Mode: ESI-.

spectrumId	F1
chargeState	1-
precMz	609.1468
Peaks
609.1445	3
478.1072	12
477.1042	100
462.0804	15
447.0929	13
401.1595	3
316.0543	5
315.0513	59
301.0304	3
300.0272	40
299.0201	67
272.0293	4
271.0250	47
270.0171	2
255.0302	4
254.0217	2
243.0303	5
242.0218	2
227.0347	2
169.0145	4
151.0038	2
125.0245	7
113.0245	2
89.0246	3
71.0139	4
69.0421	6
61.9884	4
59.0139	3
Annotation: Likely formula C27H30O16 ([M-H]-, ion C27H29O16-). CE 27.5.
Peak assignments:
m/z 609.1445 C27H29O16- precursor
m/z 477.1042 C22H21O12-
m/z 462.0804 C21H18O12-•
m/z 447.0929 C21H19O11-
m/z 315.0513 C16H11O7-
m/z 300.0272 C15H8O7-•
m/z 243.0303 C13H7O5-
m/z 169.0145 C7H5O5-
m/z 125.0245 C6H5O3-

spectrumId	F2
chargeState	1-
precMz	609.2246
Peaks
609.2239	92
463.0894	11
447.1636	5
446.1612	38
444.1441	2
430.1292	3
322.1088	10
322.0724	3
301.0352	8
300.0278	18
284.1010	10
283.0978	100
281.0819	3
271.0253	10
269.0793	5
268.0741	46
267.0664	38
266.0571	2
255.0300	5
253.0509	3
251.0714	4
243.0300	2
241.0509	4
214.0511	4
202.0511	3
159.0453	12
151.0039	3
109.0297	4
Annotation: Likely formula C35H34N2O8 ([M-H]-, ion C35H33N2O8-). CE 27.5.
Peak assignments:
m/z 609.2239 C35H33N2O8- precursor
m/z 446.1612 C26H24NO6-
m/z 322.1088 C19H16NO4-
m/z 301.0352 C15H9O7-
m/z 300.0278 C15H8O7-•
m/z 283.0978 C17H15O4-
m/z 268.0741 C16H12O4-•
m/z 267.0664 C16H11O4-
m/z 251.0714 C16H11O3-
m/z 241.0509 C14H9O4-
m/z 214.0511 C12H8NO3-
m/z 159.0453 C10H7O2-
m/z 109.0297 C6H5O2-

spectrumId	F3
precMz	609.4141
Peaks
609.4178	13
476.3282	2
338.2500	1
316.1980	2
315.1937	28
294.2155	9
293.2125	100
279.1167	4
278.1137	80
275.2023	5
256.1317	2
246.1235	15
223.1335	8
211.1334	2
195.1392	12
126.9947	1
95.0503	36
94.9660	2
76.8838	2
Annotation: Not annotated. CE 27.5.

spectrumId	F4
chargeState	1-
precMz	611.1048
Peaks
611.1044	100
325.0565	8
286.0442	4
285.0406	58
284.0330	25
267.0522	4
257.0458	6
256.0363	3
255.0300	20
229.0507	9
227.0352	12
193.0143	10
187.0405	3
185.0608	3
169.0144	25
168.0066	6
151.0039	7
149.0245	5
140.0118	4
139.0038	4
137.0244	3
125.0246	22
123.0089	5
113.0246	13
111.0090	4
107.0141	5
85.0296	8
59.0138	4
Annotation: Likely formula C29H24O15 ([M-H]-, ion C29H23O15-). CE 27.5.
Peak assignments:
m/z 611.1044 C29H23O15- precursor
m/z 325.0565 C14H13O9-
m/z 285.0406 C15H9O6-
m/z 284.0330 C15H8O6-•
m/z 267.0522 C12H11O7-
m/z 257.0458 C14H9O5-
m/z 229.0507 C13H9O4-
m/z 227.0352 C13H7O4-
m/z 193.0143 C9H5O5-
m/z 187.0405 C11H7O3-
m/z 185.0608 C12H9O2-
m/z 169.0144 C7H5O5-
m/z 149.0245 C8H5O3-
m/z 137.0244 C7H5O3-
m/z 125.0246 C6H5O3-
m/z 113.0246 C5H5O3-
m/z 111.0090 C5H3O3-
m/z 85.0296 C4H5O2-
m/z 59.0138 C2H3O2-

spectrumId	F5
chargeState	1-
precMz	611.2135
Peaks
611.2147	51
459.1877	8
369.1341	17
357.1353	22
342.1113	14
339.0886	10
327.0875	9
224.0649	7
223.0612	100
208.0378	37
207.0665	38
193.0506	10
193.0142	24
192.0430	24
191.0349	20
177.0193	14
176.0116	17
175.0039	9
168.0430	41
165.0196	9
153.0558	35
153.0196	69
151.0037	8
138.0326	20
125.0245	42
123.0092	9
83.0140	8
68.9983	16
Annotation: Likely formula C32H36O12 ([M-H]-, ion C32H35O12-). Likely class: Furanoid lignans. CE 27.5.
Peak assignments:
m/z 611.2147 C32H35O12- precursor
m/z 369.1341 C21H21O6-
m/z 357.1353 C20H21O6-
m/z 342.1113 C19H18O6-•
m/z 339.0886 C19H15O6-
m/z 327.0875 C18H15O6-
m/z 223.0612 C11H11O5-
m/z 208.0378 C10H8O5-•
m/z 207.0665 C11H11O4-
m/z 193.0506 C10H9O4-
m/z 193.0142 C9H5O5-
m/z 192.0430 C10H8O4-•
m/z 191.0349 C10H7O4-
m/z 177.0193 C9H5O4-
m/z 168.0430 C8H8O4-•
m/z 165.0196 C8H5O4-
m/z 153.0558 C8H9O3-
m/z 153.0196 C7H5O4-
m/z 138.0326 C7H6O3-•
m/z 125.0245 C6H5O3-
m/z 83.0140 C4H3O2-
m/z 68.9983 C3HO2-

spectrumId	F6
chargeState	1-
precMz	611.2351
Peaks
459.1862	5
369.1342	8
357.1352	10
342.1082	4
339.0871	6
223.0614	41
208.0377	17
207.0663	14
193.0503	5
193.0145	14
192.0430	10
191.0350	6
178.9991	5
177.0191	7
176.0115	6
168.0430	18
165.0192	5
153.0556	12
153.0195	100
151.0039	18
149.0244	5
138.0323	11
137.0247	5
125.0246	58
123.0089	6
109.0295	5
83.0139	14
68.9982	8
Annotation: Ion formula probably C29H39O14-. CE 27.5.
Peak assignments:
m/z 369.1342 C21H21O6-
m/z 357.1352 C20H21O6-
m/z 223.0614 C11H11O5-
m/z 208.0377 C10H8O5-•
m/z 207.0663 C11H11O4-
m/z 193.0503 C10H9O4-
m/z 193.0145 C9H5O5-
m/z 191.0350 C10H7O4-
m/z 177.0191 C9H5O4-
m/z 168.0430 C8H8O4-•
m/z 165.0192 C8H5O4-
m/z 153.0556 C8H9O3-
m/z 153.0195 C7H5O4-
m/z 149.0244 C8H5O3-
m/z 138.0323 C7H6O3-•
m/z 137.0247 C7H5O3-
m/z 125.0246 C6H5O3-
m/z 109.0295 C6H5O2-
m/z 83.0139 C4H3O2-
m/z 68.9982 C3HO2-

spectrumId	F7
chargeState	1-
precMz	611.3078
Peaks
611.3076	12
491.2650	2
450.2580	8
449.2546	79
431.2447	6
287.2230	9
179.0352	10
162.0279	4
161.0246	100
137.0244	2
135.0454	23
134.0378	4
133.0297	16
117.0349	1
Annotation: C31H47O12- fits the precursor and fragments; [M-H]- of C31H48O12. Structure not assigned. CE 27.5.
Peak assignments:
m/z 611.3076 C31H47O12- precursor
m/z 449.2546 C25H37O7-
m/z 431.2447 C25H35O6-
m/z 287.2230 C16H31O4-
m/z 179.0352 C9H7O4-
m/z 161.0246 C9H5O3-
m/z 135.0454 C8H7O2-
m/z 133.0297 C8H5O2-

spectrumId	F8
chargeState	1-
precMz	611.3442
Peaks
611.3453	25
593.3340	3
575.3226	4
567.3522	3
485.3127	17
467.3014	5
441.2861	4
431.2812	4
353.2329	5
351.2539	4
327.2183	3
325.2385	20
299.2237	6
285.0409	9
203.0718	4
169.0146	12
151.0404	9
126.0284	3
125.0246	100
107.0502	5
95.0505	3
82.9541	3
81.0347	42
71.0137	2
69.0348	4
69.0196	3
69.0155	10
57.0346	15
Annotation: The ion is C32H51O11-. CE 27.5.
Peak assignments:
m/z 611.3453 C32H51O11- precursor
m/z 485.3127 C26H45O8-
m/z 467.3014 C26H43O7-
m/z 441.2861 C24H41O7-
m/z 431.2812 C26H39O5-
m/z 353.2329 C20H33O5-
m/z 351.2539 C21H35O4-
m/z 325.2385 C19H33O4-
m/z 299.2237 C17H31O4-
m/z 285.0409 C15H9O6-
m/z 169.0146 C7H5O5-
m/z 151.0404 C8H7O3-
m/z 125.0246 C6H5O3-
m/z 107.0502 C7H7O-
m/z 81.0347 C5H5O-
m/z 57.0346 C3H5O-

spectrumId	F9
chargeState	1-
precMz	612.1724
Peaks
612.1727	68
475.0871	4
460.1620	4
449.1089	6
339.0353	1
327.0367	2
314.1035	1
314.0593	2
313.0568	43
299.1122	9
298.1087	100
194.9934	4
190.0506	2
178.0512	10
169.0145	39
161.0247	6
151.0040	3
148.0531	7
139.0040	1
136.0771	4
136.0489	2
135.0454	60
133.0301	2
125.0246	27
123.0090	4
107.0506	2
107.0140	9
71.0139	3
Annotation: The ion is C30H30NO13-. CE 27.5.
Peak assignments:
m/z 612.1727 C30H30NO13- precursor
m/z 449.1089 C21H21O11-
m/z 313.0568 C13H13O9-
m/z 298.1087 C17H16NO4-
m/z 178.0512 C9H8NO3-
m/z 169.0145 C7H5O5-
m/z 161.0247 C9H5O3-
m/z 135.0454 C8H7O2-
m/z 125.0246 C6H5O3-

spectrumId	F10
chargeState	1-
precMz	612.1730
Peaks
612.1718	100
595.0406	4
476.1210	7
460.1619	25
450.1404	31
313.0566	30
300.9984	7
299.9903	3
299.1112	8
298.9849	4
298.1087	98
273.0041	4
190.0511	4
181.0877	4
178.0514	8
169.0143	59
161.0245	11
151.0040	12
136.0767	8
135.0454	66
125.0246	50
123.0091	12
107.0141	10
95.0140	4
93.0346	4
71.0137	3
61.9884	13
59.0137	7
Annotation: The ion is C30H30NO13-. CE 27.5.
Peak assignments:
m/z 612.1718 C30H30NO13- precursor
m/z 476.1210 C22H22NO11-
m/z 460.1619 C23H26NO9-
m/z 450.1404 C21H24NO10-
m/z 313.0566 C13H13O9-
m/z 298.1087 C17H16NO4-
m/z 178.0514 C9H8NO3-
m/z 169.0143 C7H5O5-
m/z 161.0245 C9H5O3-
m/z 136.0767 C8H10NO-
m/z 135.0454 C8H7O2-
m/z 125.0246 C6H5O3-
m/z 59.0137 C2H3O2-

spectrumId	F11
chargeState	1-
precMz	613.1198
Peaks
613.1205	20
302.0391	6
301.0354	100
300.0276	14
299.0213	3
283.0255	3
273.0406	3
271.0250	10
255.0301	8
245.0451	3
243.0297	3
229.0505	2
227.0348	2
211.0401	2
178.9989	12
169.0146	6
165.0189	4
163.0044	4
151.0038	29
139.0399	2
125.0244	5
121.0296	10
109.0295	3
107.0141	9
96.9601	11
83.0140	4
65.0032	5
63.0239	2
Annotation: Likely formula C29H26O15 ([M-H]-, ion C29H25O15-). CE 27.5.
Peak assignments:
m/z 613.1205 C29H25O15- precursor
m/z 301.0354 C15H9O7-
m/z 300.0276 C15H8O7-•
m/z 169.0146 C7H5O5-
m/z 125.0244 C6H5O3-
m/z 121.0296 C7H5O2-
m/z 83.0140 C4H3O2-
m/z 65.0032 C4HO-

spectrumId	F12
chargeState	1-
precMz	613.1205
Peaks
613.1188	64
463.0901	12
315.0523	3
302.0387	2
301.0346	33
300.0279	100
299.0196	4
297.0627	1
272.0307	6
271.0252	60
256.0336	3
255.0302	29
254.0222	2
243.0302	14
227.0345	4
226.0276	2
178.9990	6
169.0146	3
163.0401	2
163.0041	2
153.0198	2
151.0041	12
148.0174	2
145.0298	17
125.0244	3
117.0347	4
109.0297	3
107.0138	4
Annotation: Likely formula C29H26O15 ([M-H]-, ion C29H25O15-). Likely class: Flavonoids. CE 27.5.
Ranked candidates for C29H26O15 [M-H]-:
COc1cc(C(=O)OCC2OC(Oc3c(-c4ccc(O)c(O)c4)oc4cc(O)cc(O)c4c3=O)C(O)C(O)C2O)ccc1O (in silico) (0.08)
COc1cc(C(=O)OC2C(Oc3c(-c4ccc(O)c(O)c4)oc4cc(O)cc(O)c4c3=O)OC(CO)C(O)C2O)ccc1O (in silico) (0.03)
other (0.89)
Peak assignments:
m/z 613.1188 C29H25O15- precursor
m/z 463.0901 C21H19O12-
m/z 300.0279 C15H8O7-•
m/z 243.0302 C13H7O5-
m/z 145.0298 C9H5O2-

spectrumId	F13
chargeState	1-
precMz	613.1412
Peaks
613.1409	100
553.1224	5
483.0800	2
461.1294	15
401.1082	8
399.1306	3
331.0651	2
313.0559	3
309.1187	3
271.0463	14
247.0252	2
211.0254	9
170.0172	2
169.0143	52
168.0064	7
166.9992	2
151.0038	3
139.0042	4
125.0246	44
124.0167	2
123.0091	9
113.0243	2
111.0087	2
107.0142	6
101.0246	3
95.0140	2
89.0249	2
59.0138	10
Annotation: The ion is C26H29O17-. CE 27.5.
Peak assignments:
m/z 613.1409 C26H29O17- precursor
m/z 553.1224 C24H25O15- loss of C2H4O2
m/z 483.0800 C20H19O14-
m/z 461.1294 C19H25O13-
m/z 399.1306 C18H23O10-
m/z 309.1187 C12H21O9-
m/z 271.0463 C11H11O8-
m/z 211.0254 C9H7O6-
m/z 169.0143 C7H5O5-
m/z 168.0064 C7H4O5-•
m/z 125.0246 C6H5O3-
m/z 111.0087 C5H3O3-
m/z 101.0246 C4H5O3-
m/z 95.0140 C5H3O2-
m/z 89.0249 C3H5O3-
m/z 59.0138 C2H3O2-

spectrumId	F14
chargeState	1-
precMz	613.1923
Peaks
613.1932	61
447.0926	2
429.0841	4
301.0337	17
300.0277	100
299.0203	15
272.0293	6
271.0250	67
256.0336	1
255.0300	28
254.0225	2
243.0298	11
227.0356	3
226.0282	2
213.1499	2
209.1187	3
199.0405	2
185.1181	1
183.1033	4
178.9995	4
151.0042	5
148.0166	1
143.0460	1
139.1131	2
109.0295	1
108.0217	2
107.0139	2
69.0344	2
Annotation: Likely formula C31H34O13 ([M-H]-, ion C31H33O13-). Likely class: Flavonoids. CE 27.5.
Peak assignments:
m/z 613.1932 C31H33O13- precursor
m/z 300.0277 C15H8O7-•
m/z 243.0298 C13H7O5-

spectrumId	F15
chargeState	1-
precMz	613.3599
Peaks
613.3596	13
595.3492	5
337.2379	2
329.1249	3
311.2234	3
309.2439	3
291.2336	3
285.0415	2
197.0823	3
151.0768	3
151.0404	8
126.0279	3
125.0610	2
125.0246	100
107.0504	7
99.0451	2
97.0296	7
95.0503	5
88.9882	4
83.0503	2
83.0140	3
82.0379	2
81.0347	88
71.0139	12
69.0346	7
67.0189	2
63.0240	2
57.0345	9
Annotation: Likely formula C32H54O11 ([M-H]-, ion C32H53O11-). CE 27.5.
Peak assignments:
m/z 613.3596 C32H53O11- precursor
m/z 595.3492 C32H51O10- loss of H2O
m/z 151.0404 C8H7O3-
m/z 125.0246 C6H5O3-
m/z 107.0504 C7H7O-
m/z 97.0296 C5H5O2-
m/z 95.0503 C6H7O-
m/z 88.9882 C2HO4-
m/z 81.0347 C5H5O-
m/z 71.0139 C3H3O2-
m/z 69.0346 C4H5O-
m/z 57.0345 C3H5O-

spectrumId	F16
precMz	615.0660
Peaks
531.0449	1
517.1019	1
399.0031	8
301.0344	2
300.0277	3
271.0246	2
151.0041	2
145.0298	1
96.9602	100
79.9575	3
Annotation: Unassigned. CE 27.5.

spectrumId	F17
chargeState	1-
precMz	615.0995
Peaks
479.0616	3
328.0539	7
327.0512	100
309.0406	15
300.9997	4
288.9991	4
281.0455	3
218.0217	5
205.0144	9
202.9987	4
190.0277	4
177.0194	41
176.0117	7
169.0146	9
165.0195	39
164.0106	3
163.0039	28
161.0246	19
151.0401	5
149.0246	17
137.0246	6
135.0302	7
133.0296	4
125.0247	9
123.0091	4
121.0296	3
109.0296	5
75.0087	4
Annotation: The ion is C28H23O16-. Likely class: Flavonoids. CE 27.5.
Peak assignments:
m/z 327.0512 C17H11O7-
m/z 309.0406 C17H9O6-
m/z 177.0194 C9H5O4-
m/z 169.0146 C7H5O5-
m/z 165.0195 C8H5O4-
m/z 161.0246 C9H5O3-
m/z 151.0401 C8H7O3-
m/z 149.0246 C8H5O3-
m/z 137.0246 C7H5O3-
m/z 135.0302 C4H7O5-
m/z 125.0247 C6H5O3-
m/z 109.0296 C6H5O2-
m/z 75.0087 C2H3O3-

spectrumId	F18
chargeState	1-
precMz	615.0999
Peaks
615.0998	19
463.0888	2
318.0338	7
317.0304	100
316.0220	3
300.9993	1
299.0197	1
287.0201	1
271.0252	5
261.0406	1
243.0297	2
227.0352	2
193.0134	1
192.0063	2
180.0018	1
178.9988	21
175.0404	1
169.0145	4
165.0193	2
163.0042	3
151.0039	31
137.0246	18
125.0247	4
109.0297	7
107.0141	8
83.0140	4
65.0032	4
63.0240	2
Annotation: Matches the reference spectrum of Gallomyricitrin. Formula C28H24O16, ion [M-H]-, structure c12c(O)cc(O)cc1oc(-c1cc(O)c(O)c(O)c1)c(OC1OC(C)C(O)C(O)C1OC(=O)c1cc(O)c(O)c(O)c1)c2=O. Isomers are not excluded. CE 27.5.
Peak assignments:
m/z 615.0998 C28H23O16- precursor
m/z 463.0888 C21H19O12-
m/z 317.0304 C15H9O8-
m/z 261.0406 C13H9O6-
m/z 243.0297 C13H7O5-
m/z 227.0352 C13H7O4-
m/z 175.0404 C10H7O3-
m/z 169.0145 C7H5O5-
m/z 165.0193 C8H5O4-
m/z 137.0246 C7H5O3-
m/z 125.0247 C6H5O3-
m/z 109.0297 C6H5O2-
m/z 83.0140 C4H3O2-
m/z 65.0032 C4HO-
m/z 63.0240 C5H3-

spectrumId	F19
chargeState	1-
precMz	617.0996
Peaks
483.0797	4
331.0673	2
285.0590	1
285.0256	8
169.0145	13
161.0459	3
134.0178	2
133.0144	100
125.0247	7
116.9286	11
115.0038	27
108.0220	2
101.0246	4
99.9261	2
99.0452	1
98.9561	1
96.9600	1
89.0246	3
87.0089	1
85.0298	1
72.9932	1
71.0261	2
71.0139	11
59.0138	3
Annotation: C24H25O19- fits the precursor and fragments; [M-H]- of C24H26O19. Structure not assigned. CE 27.5.
Peak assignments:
m/z 483.0797 C20H19O14-
m/z 285.0256 C11H9O9-
m/z 169.0145 C7H5O5-
m/z 133.0144 C4H5O5-
m/z 125.0247 C6H5O3-
m/z 115.0038 C4H3O4-
m/z 101.0246 C4H5O3-
m/z 71.0139 C3H3O2-

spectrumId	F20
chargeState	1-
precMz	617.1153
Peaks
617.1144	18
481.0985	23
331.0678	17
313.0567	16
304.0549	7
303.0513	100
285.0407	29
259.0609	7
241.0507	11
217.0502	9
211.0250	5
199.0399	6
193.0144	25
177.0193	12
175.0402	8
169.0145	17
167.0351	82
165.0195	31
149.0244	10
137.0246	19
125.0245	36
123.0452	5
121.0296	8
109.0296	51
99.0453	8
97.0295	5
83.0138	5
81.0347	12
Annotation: Likely formula C28H26O16 ([M-H]-, ion C28H25O16-). CE 27.5.
Ranked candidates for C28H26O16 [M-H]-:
O=C(OC1C(OC2=Cc3c(O)cc(O)cc3OC2c2cc(O)c(O)c(O)c2)OC(CO)C(O)C1O)c1cc(O)c(O)c(O)c1 (0.12)
O=C(OC1C(Oc2cc(C3Oc4cc(O)cc(O)c4C=C3O)cc(O)c2O)OC(CO)C(O)C1O)c1cc(O)c(O)c(O)c1 (0.06)
O=C(OC1C(OC2=C(c3ccc(O)c(O)c3)OC3C=C(O)C=C(O)C3C2=O)OC(CO)C(O)C1O)c1cc(O)c(O)c(O)c1 (in silico) (0.04)
Taxillusin, O=C(OCC1OC(OC2C(=O)c3c(O)cc(O)cc3OC2c2ccc(O)c(O)c2)C(O)C(O)C1O)c1cc(O)c(O)c(O)c1 (0.03)
other (0.75)
Peak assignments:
m/z 617.1144 C28H25O16- precursor
m/z 481.0985 C21H21O13-
m/z 331.0678 C13H15O10-
m/z 313.0567 C13H13O9-
m/z 303.0513 C15H11O7-
m/z 285.0407 C15H9O6-
m/z 259.0609 C14H11O5-
m/z 241.0507 C14H9O4-
m/z 217.0502 C12H9O4-
m/z 211.0250 C9H7O6-
m/z 199.0399 C12H7O3-
m/z 193.0144 C9H5O5-
m/z 177.0193 C9H5O4-
m/z 175.0402 C10H7O3-
m/z 169.0145 C7H5O5-
m/z 167.0351 C8H7O4-
m/z 165.0195 C8H5O4-
m/z 149.0244 C8H5O3-
m/z 137.0246 C7H5O3-
m/z 125.0245 C6H5O3-
m/z 123.0452 C7H7O2-
m/z 121.0296 C7H5O2-
m/z 109.0296 C6H5O2-
m/z 99.0453 C5H7O2-
m/z 97.0295 C5H5O2-
m/z 83.0138 C4H3O2-
m/z 81.0347 C5H5O-

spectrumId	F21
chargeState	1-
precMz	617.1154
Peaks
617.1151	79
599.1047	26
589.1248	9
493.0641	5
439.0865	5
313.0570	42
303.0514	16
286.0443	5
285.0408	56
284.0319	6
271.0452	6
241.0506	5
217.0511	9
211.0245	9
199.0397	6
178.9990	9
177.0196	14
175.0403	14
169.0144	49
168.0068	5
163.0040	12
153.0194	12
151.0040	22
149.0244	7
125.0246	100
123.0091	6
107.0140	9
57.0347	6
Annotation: Likely formula C28H26O16 ([M-H]-, ion C28H25O16-). CE 27.5.
Ranked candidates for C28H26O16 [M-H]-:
O=C(OCC1OC(Oc2cc(O)c3c(c2)OC(c2ccc(O)c(O)c2)C(O)C3=O)C(O)C(O)C1O)c1cc(O)c(O)c(O)c1 (in silico) (0.10)
other (0.90)
Peak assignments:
m/z 617.1151 C28H25O16- precursor
m/z 599.1047 C28H23O15- loss of H2O
m/z 493.0641 C21H17O14-
m/z 313.0570 C13H13O9-
m/z 303.0514 C15H11O7-
m/z 285.0408 C15H9O6-
m/z 241.0506 C14H9O4-
m/z 217.0511 C12H9O4-
m/z 211.0245 C9H7O6-
m/z 199.0397 C12H7O3-
m/z 177.0196 C9H5O4-
m/z 175.0403 C10H7O3-
m/z 169.0144 C7H5O5-
m/z 153.0194 C7H5O4-
m/z 149.0244 C8H5O3-
m/z 125.0246 C6H5O3-
m/z 57.0347 C3H5O-

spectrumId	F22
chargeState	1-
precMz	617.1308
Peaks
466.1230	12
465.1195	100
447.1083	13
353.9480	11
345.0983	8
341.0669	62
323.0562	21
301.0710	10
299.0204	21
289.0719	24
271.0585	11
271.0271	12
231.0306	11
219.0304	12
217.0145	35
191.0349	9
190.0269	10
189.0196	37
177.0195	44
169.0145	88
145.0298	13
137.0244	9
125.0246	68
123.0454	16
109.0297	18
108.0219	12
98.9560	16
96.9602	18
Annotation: Likely formula C32H26O13 ([M-H]-, ion C32H25O13-). CE 27.5.
Peak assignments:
m/z 465.1195 C25H21O9-
m/z 447.1083 C25H19O8-
m/z 345.0983 C18H17O7-
m/z 341.0669 C18H13O7-
m/z 323.0562 C18H11O6-
m/z 289.0719 C15H13O6-
m/z 231.0306 C12H7O5-
m/z 219.0304 C11H7O5-
m/z 191.0349 C10H7O4-
m/z 177.0195 C9H5O4-
m/z 169.0145 C7H5O5-
m/z 145.0298 C9H5O2-
m/z 137.0244 C7H5O3-
m/z 125.0246 C6H5O3-
m/z 123.0454 C7H7O2-
m/z 109.0297 C6H5O2-
m/z 108.0219 C6H4O2-•

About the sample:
Organism listed for the study: Persicaria chinensis
Instrument: Q Exactive
Data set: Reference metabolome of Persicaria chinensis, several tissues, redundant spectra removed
